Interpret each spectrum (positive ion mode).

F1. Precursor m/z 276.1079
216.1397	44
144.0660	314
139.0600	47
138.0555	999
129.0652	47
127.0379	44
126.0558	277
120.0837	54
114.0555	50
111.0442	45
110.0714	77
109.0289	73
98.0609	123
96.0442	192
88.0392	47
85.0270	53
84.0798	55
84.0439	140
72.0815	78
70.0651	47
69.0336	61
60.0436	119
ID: Ion formula C11H18NO7+; adduct and structure open. Likely class: Organooxygen compounds. Confidence 1.00. RT = 252 s.
Peaks: 60.0436 = C2H6NO+; 69.0336 = C4H5O+; 70.0651 = C4H8N+; 72.0815 = C4H10N+; 84.0439 = C4H6NO+; 88.0392 = C3H6NO2+; 96.0442 = C5H6NO+; 98.0609 = C5H8NO+; 109.0289 = C6H5O2+; 111.0442 = C6H7O2+; 114.0555 = C5H8NO2+; 126.0558 = C6H8NO2+; 138.0555 = C7H8NO2+; 144.0660 = C6H10NO3+

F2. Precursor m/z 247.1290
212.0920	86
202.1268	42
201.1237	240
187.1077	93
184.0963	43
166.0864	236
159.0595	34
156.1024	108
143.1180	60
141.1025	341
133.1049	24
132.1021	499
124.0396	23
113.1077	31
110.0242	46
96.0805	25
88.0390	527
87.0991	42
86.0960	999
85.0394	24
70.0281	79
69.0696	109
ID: Ion formula C10H19N2O5+; adduct and structure open. Confidence 1.00. RT = 252 s.
Peaks: 69.0696 = C5H9+; 70.0281 = C3H4NO+; 86.0960 = C5H12N+; 88.0390 = C3H6NO2+; 110.0242 = C5H4NO2+; 132.1021 = C6H14NO2+; 141.1025 = C7H13N2O+; 143.1180 = C7H15N2O+; 156.1024 = C8H14NO2+ (C2H5NO3 lost); 166.0864 = C9H12NO2+ (CH7NO3 lost); 184.0963 = C9H14NO3+ (CH5NO2 lost); 187.1077 = C8H15N2O3+ (C2H4O2 lost); 201.1237 = C9H17N2O3+ (CH2O2 lost); 212.0920 = C10H14NO4+ (H2O + NH3 lost)

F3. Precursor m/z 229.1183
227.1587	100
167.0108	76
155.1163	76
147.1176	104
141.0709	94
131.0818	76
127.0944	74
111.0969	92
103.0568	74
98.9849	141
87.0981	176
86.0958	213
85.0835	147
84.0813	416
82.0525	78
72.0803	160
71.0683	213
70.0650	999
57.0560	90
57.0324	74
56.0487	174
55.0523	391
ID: Ion formula C10H17N2O4+; adduct and structure open. Confidence 0.97. RT = 252 s.
Peaks: 56.0487 = C3H6N+; 70.0650 = C4H8N+; 72.0803 = C4H10N+; 84.0813 = C5H10N+; 86.0958 = C5H12N+; 131.0818 = C5H11N2O2+ (C5H6O2 lost)

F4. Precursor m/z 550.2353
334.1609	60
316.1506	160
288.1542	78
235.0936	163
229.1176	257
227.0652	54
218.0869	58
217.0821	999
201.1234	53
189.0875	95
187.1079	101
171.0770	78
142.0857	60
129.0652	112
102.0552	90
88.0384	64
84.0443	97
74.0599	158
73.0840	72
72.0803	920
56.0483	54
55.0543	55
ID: C21H36N5O12+; most likely C21H35N5O12 as [M+H]+. No structure assigned. Confidence 0.99. RT = 252 s.
Peaks: 55.0543 = C4H7+; 72.0803 = C4H10N+; 74.0599 = C3H8NO+; 84.0443 = C4H6NO+; 102.0552 = C4H8NO2+; 129.0652 = C5H9N2O2+; 142.0857 = C7H12NO2+; 171.0770 = C7H11N2O3+; 187.1079 = C8H15N2O3+; 189.0875 = C7H13N2O4+; 201.1234 = C9H17N2O3+; 217.0821 = C8H13N2O5+; 229.1176 = C10H17N2O4+; 235.0936 = C8H15N2O6+; 316.1506 = C13H22N3O6+; 334.1609 = C13H24N3O7+
Ranked candidates for C21H35N5O12 [M+H]+: CC(C)C(NC(=O)C(CC(=O)O)NC(=O)C(N)C(C)O)C(=O)NC(CCC(=O)O)C(=O)NC(CO)C(=O)O (in silico): 0.13; something else: 0.87

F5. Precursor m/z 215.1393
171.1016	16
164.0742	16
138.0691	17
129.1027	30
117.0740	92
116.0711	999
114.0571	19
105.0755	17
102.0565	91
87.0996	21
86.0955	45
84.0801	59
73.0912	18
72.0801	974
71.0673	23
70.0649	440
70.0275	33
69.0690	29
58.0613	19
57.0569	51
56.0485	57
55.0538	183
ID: Level 2: Valylproline | C10H18N2O3 | [M+H]+ | CC(C)C(N)C(=O)N1CCCC1C(=O)O. Class: Organic acids and derivatives > Carboxylic acids and derivatives. RT = 253 s.
Peaks: 55.0538 = C4H7+; 70.0649 = C4H8N+ pyrrolinium (proline/pyrrolidine immonium); 72.0801 = C4H10N+ valine immonium; 84.0801 = C5H10N+; 116.0711 = C5H10NO2+ (piece *N1CCCC1C(=O)O); 129.1027 = C6H13N2O+ (C4H6O2 lost)

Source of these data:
Sample origin: Pseudomonas aeruginosa
Mass spectrometer: timsTOF Pro
Study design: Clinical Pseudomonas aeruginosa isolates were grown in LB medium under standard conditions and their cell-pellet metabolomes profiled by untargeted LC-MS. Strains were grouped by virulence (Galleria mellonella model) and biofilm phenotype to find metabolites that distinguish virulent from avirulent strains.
Extract: methanol
Strain: isolate F2166
Material: bacterial cell pellet
Time: grown to OD600 about 2
Method: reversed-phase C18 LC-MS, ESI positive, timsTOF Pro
Medium: LB medium
Dataset: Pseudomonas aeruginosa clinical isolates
